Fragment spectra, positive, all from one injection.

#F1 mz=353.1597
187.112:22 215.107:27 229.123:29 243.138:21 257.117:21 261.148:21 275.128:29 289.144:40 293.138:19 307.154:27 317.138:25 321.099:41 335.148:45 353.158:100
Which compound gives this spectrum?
C18H25O7+; most likely C18H24O7 as [M+H]+. No structure assigned. RT 375 s.
Peak assignments: m/z 353.158 C18H25O7+ (precursor); m/z 335.148 C18H23O6+; m/z 317.138 C18H21O5+; m/z 307.154 C17H23O5+; m/z 293.138 C16H21O5+; m/z 289.144 C17H21O4+; m/z 275.128 C16H19O4+; m/z 261.148 C16H21O3+; m/z 257.117 C16H17O3+; m/z 243.138 C16H19O2+; m/z 229.123 C15H17O2+; m/z 215.107 C14H15O2+; m/z 187.112 C13H15O+

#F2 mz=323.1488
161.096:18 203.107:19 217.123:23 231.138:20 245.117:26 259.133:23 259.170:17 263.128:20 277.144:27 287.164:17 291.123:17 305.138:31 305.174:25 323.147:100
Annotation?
C17H23O6+; most likely C17H22O6 as [M+H]+. No structure assigned. RT 415 s.
Peak assignments: m/z 323.147 C17H23O6+ (precursor); m/z 305.138 C17H21O5+; m/z 291.123 C16H19O5+; m/z 277.144 C16H21O4+; m/z 263.128 C15H19O4+; m/z 259.133 C16H19O3+; m/z 245.117 C15H17O3+; m/z 231.138 C15H19O2+; m/z 217.123 C14H17O2+; m/z 203.107 C13H15O2+; m/z 161.096 C11H13O+

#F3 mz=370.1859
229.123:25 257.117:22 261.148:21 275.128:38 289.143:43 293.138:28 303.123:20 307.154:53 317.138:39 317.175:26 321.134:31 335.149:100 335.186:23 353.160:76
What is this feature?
C18H28NO7+; most likely C18H24O7 as [M+NH4]+. No structure assigned. RT 375 s.
Peak assignments: m/z 353.160 C18H25O7+; m/z 335.149 C18H23O6+; m/z 321.134 C17H21O6+; m/z 317.138 C18H21O5+; m/z 307.154 C17H23O5+; m/z 303.123 C17H19O5+; m/z 293.138 C16H21O5+; m/z 289.143 C17H21O4+; m/z 275.128 C16H19O4+; m/z 261.148 C16H21O3+; m/z 257.117 C16H17O3+; m/z 229.123 C15H17O2+

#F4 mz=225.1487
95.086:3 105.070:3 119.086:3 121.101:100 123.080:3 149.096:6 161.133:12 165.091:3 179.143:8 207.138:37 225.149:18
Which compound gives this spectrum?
C13H21O3+; most likely C13H20O3 as [M+H]+. No structure assigned. RT 398 s.
Peak assignments: m/z 225.149 C13H21O3+ (precursor); m/z 207.138 C13H19O2+; m/z 179.143 C12H19O+; m/z 161.133 C12H17+; m/z 149.096 C10H13O+; m/z 121.101 C9H13+

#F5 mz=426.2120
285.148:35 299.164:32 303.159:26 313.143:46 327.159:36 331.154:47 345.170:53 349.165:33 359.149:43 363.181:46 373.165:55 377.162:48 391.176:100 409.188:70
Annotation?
C21H32NO8+; most likely C21H28O8 as [M+NH4]+. No structure assigned. RT 414 s.
Peak assignments: m/z 391.176 C21H27O7+; m/z 373.165 C21H25O6+; m/z 363.181 C20H27O6+; m/z 359.149 C20H23O6+; m/z 349.165 C19H25O6+; m/z 345.170 C20H25O5+; m/z 331.154 C19H23O5+; m/z 327.159 C20H23O4+; m/z 313.143 C19H21O4+; m/z 303.159 C18H23O4+; m/z 299.164 C19H23O3+; m/z 285.148 C18H21O3+

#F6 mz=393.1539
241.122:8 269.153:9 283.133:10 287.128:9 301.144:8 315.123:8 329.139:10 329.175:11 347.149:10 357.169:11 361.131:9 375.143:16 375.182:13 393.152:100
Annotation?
Ion formula C20H25O8+; adduct and structure open. RT 369 s.
Peak assignments: m/z 393.152 C20H25O8+ (precursor); m/z 375.143 C20H23O7+; m/z 347.149 C19H23O6+; m/z 329.139 C19H21O5+; m/z 315.123 C18H19O5+; m/z 301.144 C18H21O4+; m/z 287.128 C17H19O4+; m/z 283.133 C18H19O3+; m/z 269.153 C18H21O2+; m/z 241.122 C16H17O2+

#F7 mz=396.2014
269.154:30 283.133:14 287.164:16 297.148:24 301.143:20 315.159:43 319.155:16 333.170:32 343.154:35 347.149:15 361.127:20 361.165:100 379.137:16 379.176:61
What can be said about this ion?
C20H30NO7+; most likely C20H26O7 as [M+NH4]+. No structure assigned. RT 385 s.
Peak assignments: m/z 379.176 C20H27O7+; m/z 361.165 C20H25O6+; m/z 347.149 C19H23O6+; m/z 343.154 C20H23O5+; m/z 333.170 C19H25O5+; m/z 319.155 C18H23O5+; m/z 315.159 C19H23O4+; m/z 301.143 C18H21O4+; m/z 297.148 C19H21O3+; m/z 287.164 C18H23O3+; m/z 283.133 C18H19O3+; m/z 269.154 C18H21O2+

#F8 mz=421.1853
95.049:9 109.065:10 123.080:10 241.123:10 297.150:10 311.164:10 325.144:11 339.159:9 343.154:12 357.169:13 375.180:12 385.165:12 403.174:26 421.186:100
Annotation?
C22H29O8+; most likely C22H28O8 as [M+H]+. No structure assigned. RT 403 s.
Possible structures for C22H28O8 [M+H]+ (probability): 0.10 CC1CC12C(=O)C1=C(C(=O)C2O)C2(C)CCCC(C)(CC(=O)O)C2C(O)C1OC=O; 0.90 other
Peak assignments: m/z 421.186 C22H29O8+ (precursor); m/z 403.174 C22H27O7+; m/z 385.165 C22H25O6+; m/z 375.180 C21H27O6+; m/z 357.169 C21H25O5+; m/z 343.154 C20H23O5+; m/z 339.159 C21H23O4+; m/z 325.144 C20H21O4+; m/z 311.164 C20H23O3+; m/z 297.150 C19H21O3+; m/z 241.123 C16H17O2+; m/z 109.065 C7H9O+; m/z 95.049 C6H7O+

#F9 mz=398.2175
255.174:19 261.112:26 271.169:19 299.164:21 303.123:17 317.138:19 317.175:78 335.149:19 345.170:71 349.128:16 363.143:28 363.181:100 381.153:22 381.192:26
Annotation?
C20H32NO7+; most likely C20H28O7 as [M+NH4]+. No structure assigned. RT 393 s.
Peak assignments: m/z 381.192 C20H29O7+; m/z 363.181 C20H27O6+; m/z 345.170 C20H25O5+; m/z 335.149 C18H23O6+; m/z 317.175 C19H25O4+; m/z 317.138 C18H21O5+; m/z 303.123 C17H19O5+; m/z 299.164 C19H23O3+; m/z 271.169 C18H23O2+; m/z 255.174 C18H23O+

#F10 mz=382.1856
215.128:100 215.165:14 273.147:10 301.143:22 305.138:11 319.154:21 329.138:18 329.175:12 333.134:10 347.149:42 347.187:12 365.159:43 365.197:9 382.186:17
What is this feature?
C19H28NO7+; most likely C19H24O7 as [M+NH4]+. No structure assigned. RT 373 s.
Peak assignments: m/z 382.186 C19H28NO7+ (precursor); m/z 365.159 C19H25O7+; m/z 347.149 C19H23O6+; m/z 333.134 C18H21O6+; m/z 329.138 C19H21O5+; m/z 319.154 C18H23O5+; m/z 305.138 C17H21O5+; m/z 301.143 C18H21O4+; m/z 215.165 C12H23O3+; m/z 215.128 C11H19O4+

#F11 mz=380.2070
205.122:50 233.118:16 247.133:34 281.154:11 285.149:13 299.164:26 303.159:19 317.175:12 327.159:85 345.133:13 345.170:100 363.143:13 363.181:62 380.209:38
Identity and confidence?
C20H30NO6+; most likely C20H26O6 as [M+NH4]+. No structure assigned. RT 389 s.
Peak assignments: m/z 380.209 C20H30NO6+ (precursor); m/z 363.181 C20H27O6+; m/z 345.170 C20H25O5+; m/z 327.159 C20H23O4+; m/z 317.175 C19H25O4+; m/z 303.159 C18H23O4+; m/z 299.164 C19H23O3+; m/z 285.149 C18H21O3+; m/z 281.154 C19H21O2+; m/z 247.133 C15H19O3+; m/z 233.118 C14H17O3+; m/z 205.122 C13H17O2+

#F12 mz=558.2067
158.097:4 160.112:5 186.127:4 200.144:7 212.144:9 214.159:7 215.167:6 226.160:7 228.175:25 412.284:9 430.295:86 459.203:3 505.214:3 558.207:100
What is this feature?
Unassigned. RT 365 s.

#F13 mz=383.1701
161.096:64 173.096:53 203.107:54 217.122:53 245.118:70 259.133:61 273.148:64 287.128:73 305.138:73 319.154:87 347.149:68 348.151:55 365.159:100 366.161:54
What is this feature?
Ion formula C19H27O8+; adduct and structure open. RT 382 s.
Peak assignments: m/z 365.159 C19H25O7+; m/z 347.149 C19H23O6+; m/z 319.154 C18H23O5+; m/z 305.138 C17H21O5+; m/z 287.128 C17H19O4+; m/z 273.148 C17H21O3+; m/z 259.133 C16H19O3+; m/z 245.118 C15H17O3+; m/z 217.122 C14H17O2+; m/z 203.107 C13H15O2+; m/z 173.096 C12H13O+; m/z 161.096 C11H13O+

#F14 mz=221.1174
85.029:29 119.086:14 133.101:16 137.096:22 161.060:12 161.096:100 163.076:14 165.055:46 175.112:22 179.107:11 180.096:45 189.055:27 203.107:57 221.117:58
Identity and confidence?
Ion formula C13H17O3+; adduct and structure open. RT 398 s.
Peak assignments: m/z 221.117 C13H17O3+ (precursor); m/z 203.107 C13H15O2+; m/z 179.107 C11H15O2+; m/z 175.112 C12H15O+; m/z 165.055 C9H9O3+; m/z 163.076 C10H11O2+; m/z 161.096 C11H13O+; m/z 161.060 C10H9O2+; m/z 137.096 C9H13O+; m/z 133.101 C10H13+; m/z 119.086 C9H11+; m/z 85.029 C4H5O2+

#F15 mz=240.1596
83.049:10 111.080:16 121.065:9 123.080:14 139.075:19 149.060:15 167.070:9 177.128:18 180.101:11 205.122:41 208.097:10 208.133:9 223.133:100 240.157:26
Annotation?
Ion formula C13H22NO3+; adduct and structure open. RT 384 s.
Peak assignments: m/z 240.157 C13H22NO3+ (precursor); m/z 223.133 C13H19O3+; m/z 208.133 C12H18NO2+; m/z 205.122 C13H17O2+; m/z 180.101 C10H14NO2+; m/z 177.128 C12H17O+; m/z 167.070 C9H11O3+; m/z 139.075 C8H11O2+; m/z 121.065 C8H9O+; m/z 111.080 C7H11O+; m/z 83.049 C5H7O+

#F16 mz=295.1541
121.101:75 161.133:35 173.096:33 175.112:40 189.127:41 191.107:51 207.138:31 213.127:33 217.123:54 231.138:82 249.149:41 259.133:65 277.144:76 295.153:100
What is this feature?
C16H23O5+; most likely C16H22O5 as [M+H]+. No structure assigned. RT 416 s.
Peak assignments: m/z 295.153 C16H23O5+ (precursor); m/z 277.144 C16H21O4+; m/z 259.133 C16H19O3+; m/z 249.149 C15H21O3+; m/z 231.138 C15H19O2+; m/z 217.123 C14H17O2+; m/z 213.127 C15H17O+; m/z 207.138 C13H19O2+; m/z 191.107 C12H15O2+; m/z 189.127 C13H17O+; m/z 175.112 C12H15O+; m/z 173.096 C12H13O+; m/z 161.133 C12H17+; m/z 121.101 C9H13+

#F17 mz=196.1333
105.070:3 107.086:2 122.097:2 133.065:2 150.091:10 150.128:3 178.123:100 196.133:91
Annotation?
Ion formula C11H18NO2+; adduct and structure open. RT 362 s.
Peak assignments: m/z 196.133 C11H18NO2+ (precursor); m/z 178.123 C11H16NO+; m/z 150.091 C9H12NO+

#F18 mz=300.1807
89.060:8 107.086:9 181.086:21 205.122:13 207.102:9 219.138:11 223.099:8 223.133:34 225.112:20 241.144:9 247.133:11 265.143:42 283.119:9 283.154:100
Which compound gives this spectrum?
C15H26NO5+; most likely C15H22O5 as [M+NH4]+. No structure assigned. RT 397 s.
Peak assignments: m/z 283.154 C15H23O5+; m/z 265.143 C15H21O4+; m/z 247.133 C15H19O3+; m/z 241.144 C13H21O4+; m/z 225.112 C12H17O4+; m/z 223.133 C13H19O3+; m/z 219.138 C14H19O2+; m/z 207.102 C12H15O3+; m/z 205.122 C13H17O2+; m/z 181.086 C10H13O3+; m/z 107.086 C8H11+; m/z 89.060 C4H9O2+

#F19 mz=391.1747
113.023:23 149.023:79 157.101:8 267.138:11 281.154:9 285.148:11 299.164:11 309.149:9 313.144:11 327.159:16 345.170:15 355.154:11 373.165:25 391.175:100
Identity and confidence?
Ion formula C21H27O7+; adduct and structure open. RT 388 s.
Peak assignments: m/z 391.175 C21H27O7+ (precursor); m/z 373.165 C21H25O6+; m/z 355.154 C21H23O5+; m/z 345.170 C20H25O5+; m/z 327.159 C20H23O4+; m/z 313.144 C19H21O4+; m/z 309.149 C20H21O3+; m/z 299.164 C19H23O3+; m/z 285.148 C18H21O3+; m/z 281.154 C19H21O2+; m/z 267.138 C18H19O2+; m/z 157.101 C12H13+; m/z 149.023 C8H5O3+; m/z 113.023 C5H5O3+

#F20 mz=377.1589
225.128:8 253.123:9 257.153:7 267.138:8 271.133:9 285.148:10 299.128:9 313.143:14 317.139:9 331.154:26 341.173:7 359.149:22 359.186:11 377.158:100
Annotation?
Ion formula C20H25O7+; adduct and structure open. RT 386 s.
Peak assignments: m/z 377.158 C20H25O7+ (precursor); m/z 359.149 C20H23O6+; m/z 331.154 C19H23O5+; m/z 317.139 C18H21O5+; m/z 313.143 C19H21O4+; m/z 299.128 C18H19O4+; m/z 285.148 C18H21O3+; m/z 271.133 C17H19O3+; m/z 267.138 C18H19O2+; m/z 257.153 C17H21O2+; m/z 253.123 C17H17O2+; m/z 225.128 C16H17O+

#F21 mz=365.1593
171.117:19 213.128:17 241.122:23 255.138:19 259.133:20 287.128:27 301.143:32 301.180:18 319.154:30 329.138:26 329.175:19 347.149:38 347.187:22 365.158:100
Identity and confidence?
Ion formula C19H25O7+; adduct and structure open. RT 376 s.
Peak assignments: m/z 365.158 C19H25O7+ (precursor); m/z 347.149 C19H23O6+; m/z 329.138 C19H21O5+; m/z 319.154 C18H23O5+; m/z 301.143 C18H21O4+; m/z 287.128 C17H19O4+; m/z 259.133 C16H19O3+; m/z 255.138 C17H19O2+; m/z 241.122 C16H17O2+; m/z 213.128 C15H17O+; m/z 171.117 C13H15+

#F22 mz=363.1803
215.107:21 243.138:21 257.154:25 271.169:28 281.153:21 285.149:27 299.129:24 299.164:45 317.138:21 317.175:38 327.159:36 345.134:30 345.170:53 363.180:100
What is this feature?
Ion formula C20H27O6+; adduct and structure open. RT 377 s.
Peak assignments: m/z 363.180 C20H27O6+ (precursor); m/z 345.170 C20H25O5+; m/z 327.159 C20H23O4+; m/z 317.175 C19H25O4+; m/z 317.138 C18H21O5+; m/z 299.164 C19H23O3+; m/z 299.129 C18H19O4+; m/z 285.149 C18H21O3+; m/z 281.153 C19H21O2+; m/z 271.169 C18H23O2+; m/z 257.154 C17H21O2+; m/z 243.138 C16H19O2+; m/z 215.107 C14H15O2+

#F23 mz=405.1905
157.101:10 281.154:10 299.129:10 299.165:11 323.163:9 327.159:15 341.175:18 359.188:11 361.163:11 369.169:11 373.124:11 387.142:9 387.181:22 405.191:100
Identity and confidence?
C22H29O7+; most likely C22H28O7 as [M+H]+. No structure assigned. Class: Prenol lipids. RT 409 s.
Peak assignments: m/z 405.191 C22H29O7+ (precursor); m/z 387.181 C22H27O6+; m/z 369.169 C22H25O5+; m/z 341.175 C21H25O4+; m/z 327.159 C20H23O4+; m/z 299.165 C19H23O3+; m/z 299.129 C18H19O4+; m/z 281.154 C19H21O2+; m/z 157.101 C12H13+

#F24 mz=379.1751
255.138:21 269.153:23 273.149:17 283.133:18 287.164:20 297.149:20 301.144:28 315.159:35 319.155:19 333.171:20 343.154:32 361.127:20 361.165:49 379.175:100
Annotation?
Ion formula C20H27O7+; adduct and structure open. RT 378 s.
Peak assignments: m/z 379.175 C20H27O7+ (precursor); m/z 361.165 C20H25O6+; m/z 343.154 C20H23O5+; m/z 333.171 C19H25O5+; m/z 319.155 C18H23O5+; m/z 315.159 C19H23O4+; m/z 301.144 C18H21O4+; m/z 297.149 C19H21O3+; m/z 287.164 C18H23O3+; m/z 283.133 C18H19O3+; m/z 273.149 C17H21O3+; m/z 269.153 C18H21O2+; m/z 255.138 C17H19O2+

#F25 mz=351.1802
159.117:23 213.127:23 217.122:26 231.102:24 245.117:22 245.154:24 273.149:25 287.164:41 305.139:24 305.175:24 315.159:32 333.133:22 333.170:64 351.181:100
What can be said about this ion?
Ion formula C19H27O6+; adduct and structure open. RT 402 s.
Peak assignments: m/z 351.181 C19H27O6+ (precursor); m/z 333.170 C19H25O5+; m/z 315.159 C19H23O4+; m/z 305.175 C18H25O4+; m/z 305.139 C17H21O5+; m/z 287.164 C18H23O3+; m/z 273.149 C17H21O3+; m/z 245.154 C16H21O2+; m/z 245.117 C15H17O3+; m/z 231.102 C14H15O3+; m/z 217.122 C14H17O2+; m/z 213.127 C15H17O+; m/z 159.117 C12H15+

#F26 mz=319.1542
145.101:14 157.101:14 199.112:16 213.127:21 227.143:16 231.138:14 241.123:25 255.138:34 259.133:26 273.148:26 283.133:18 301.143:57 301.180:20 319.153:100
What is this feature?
Ion formula C18H23O5+; adduct and structure open. RT 420 s.
Peak assignments: m/z 319.153 C18H23O5+ (precursor); m/z 301.143 C18H21O4+; m/z 283.133 C18H19O3+; m/z 273.148 C17H21O3+; m/z 259.133 C16H19O3+; m/z 255.138 C17H19O2+; m/z 241.123 C16H17O2+; m/z 231.138 C15H19O2+; m/z 227.143 C16H19O+; m/z 213.127 C15H17O+; m/z 199.112 C14H15O+; m/z 157.101 C12H13+; m/z 145.101 C11H13+

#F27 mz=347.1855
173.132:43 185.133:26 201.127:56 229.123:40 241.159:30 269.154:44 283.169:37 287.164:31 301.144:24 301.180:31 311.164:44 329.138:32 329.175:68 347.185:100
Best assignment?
Ion formula C20H27O5+; adduct and structure open. RT 407 s.
Peak assignments: m/z 347.185 C20H27O5+ (precursor); m/z 329.175 C20H25O4+; m/z 311.164 C20H23O3+; m/z 301.180 C19H25O3+; m/z 301.144 C18H21O4+; m/z 287.164 C18H23O3+; m/z 283.169 C19H23O2+; m/z 269.154 C18H21O2+; m/z 241.159 C17H21O+; m/z 229.123 C15H17O2+; m/z 201.127 C14H17O+; m/z 185.133 C14H17+; m/z 173.132 C13H17+

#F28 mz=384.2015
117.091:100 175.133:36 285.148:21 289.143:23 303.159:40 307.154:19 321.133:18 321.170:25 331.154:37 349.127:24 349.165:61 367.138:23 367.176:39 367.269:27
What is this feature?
C19H30NO7+; most likely C19H26O7 as [M+NH4]+. No structure assigned. RT 381 s.
Peak assignments: m/z 367.176 C19H27O7+; m/z 349.165 C19H25O6+; m/z 331.154 C19H23O5+; m/z 321.170 C18H25O5+; m/z 321.133 C17H21O6+; m/z 307.154 C17H23O5+; m/z 303.159 C18H23O4+; m/z 289.143 C17H21O4+; m/z 285.148 C18H21O3+; m/z 175.133 C9H19O3+; m/z 117.091 C6H13O2+

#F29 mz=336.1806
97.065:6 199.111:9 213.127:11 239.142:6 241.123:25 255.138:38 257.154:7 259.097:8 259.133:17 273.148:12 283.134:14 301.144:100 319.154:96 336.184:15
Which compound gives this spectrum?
C18H26NO5+; most likely C18H22O5 as [M+NH4]+. No structure assigned. RT 422 s.
Peak assignments: m/z 336.184 C18H26NO5+ (precursor); m/z 319.154 C18H23O5+; m/z 301.144 C18H21O4+; m/z 283.134 C18H19O3+; m/z 273.148 C17H21O3+; m/z 259.133 C16H19O3+; m/z 259.097 C15H15O4+; m/z 257.154 C17H21O2+; m/z 255.138 C17H19O2+; m/z 241.123 C16H17O2+; m/z 239.142 C17H19O+; m/z 213.127 C15H17O+; m/z 199.111 C14H15O+; m/z 97.065 C6H9O+

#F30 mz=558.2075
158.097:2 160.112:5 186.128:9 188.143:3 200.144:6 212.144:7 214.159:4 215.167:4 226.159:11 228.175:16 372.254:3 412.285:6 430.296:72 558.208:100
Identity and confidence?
Unassigned. RT 379 s.

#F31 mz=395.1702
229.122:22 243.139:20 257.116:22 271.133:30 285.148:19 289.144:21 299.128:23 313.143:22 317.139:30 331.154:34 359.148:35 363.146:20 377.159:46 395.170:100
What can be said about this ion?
Ion formula C20H27O8+; adduct and structure open. Class: Prenol lipids. RT 373 s.
Peak assignments: m/z 395.170 C20H27O8+ (precursor); m/z 377.159 C20H25O7+; m/z 359.148 C20H23O6+; m/z 331.154 C19H23O5+; m/z 317.139 C18H21O5+; m/z 313.143 C19H21O4+; m/z 299.128 C18H19O4+; m/z 289.144 C17H21O4+; m/z 285.148 C18H21O3+; m/z 271.133 C17H19O3+; m/z 243.139 C16H19O2+; m/z 229.122 C15H17O2+

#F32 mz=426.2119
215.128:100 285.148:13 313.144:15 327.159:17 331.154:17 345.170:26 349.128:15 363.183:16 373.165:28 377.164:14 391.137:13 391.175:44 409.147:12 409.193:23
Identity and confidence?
C21H32NO8+; most likely C21H28O8 as [M+NH4]+. No structure assigned. RT 383 s.
Peak assignments: m/z 391.175 C21H27O7+; m/z 373.165 C21H25O6+; m/z 349.128 C18H21O7+; m/z 345.170 C20H25O5+; m/z 331.154 C19H23O5+; m/z 327.159 C20H23O4+; m/z 313.144 C19H21O4+; m/z 285.148 C18H21O3+; m/z 215.128 C11H19O4+

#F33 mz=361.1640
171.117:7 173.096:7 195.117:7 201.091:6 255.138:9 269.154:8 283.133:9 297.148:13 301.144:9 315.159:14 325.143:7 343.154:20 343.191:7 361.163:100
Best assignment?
Ion formula C20H25O6+; adduct and structure open. RT 413 s.
Peak assignments: m/z 361.163 C20H25O6+ (precursor); m/z 343.154 C20H23O5+; m/z 325.143 C20H21O4+; m/z 315.159 C19H23O4+; m/z 301.144 C18H21O4+; m/z 297.148 C19H21O3+; m/z 283.133 C18H19O3+; m/z 269.154 C18H21O2+; m/z 255.138 C17H19O2+; m/z 201.091 C13H13O2+; m/z 195.117 C15H15+; m/z 173.096 C12H13O+; m/z 171.117 C13H15+

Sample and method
Source given for the study: environmental samples
MS platform: Q Exactive
Preparation in this study: Seawater filtered (0.2 um Sterivex), acidified to pH 2, extracted on PPL cartridges, eluted with methanol; analysed by UHPLC-Q Exactive orbitrap LC-MS/MS.
Material: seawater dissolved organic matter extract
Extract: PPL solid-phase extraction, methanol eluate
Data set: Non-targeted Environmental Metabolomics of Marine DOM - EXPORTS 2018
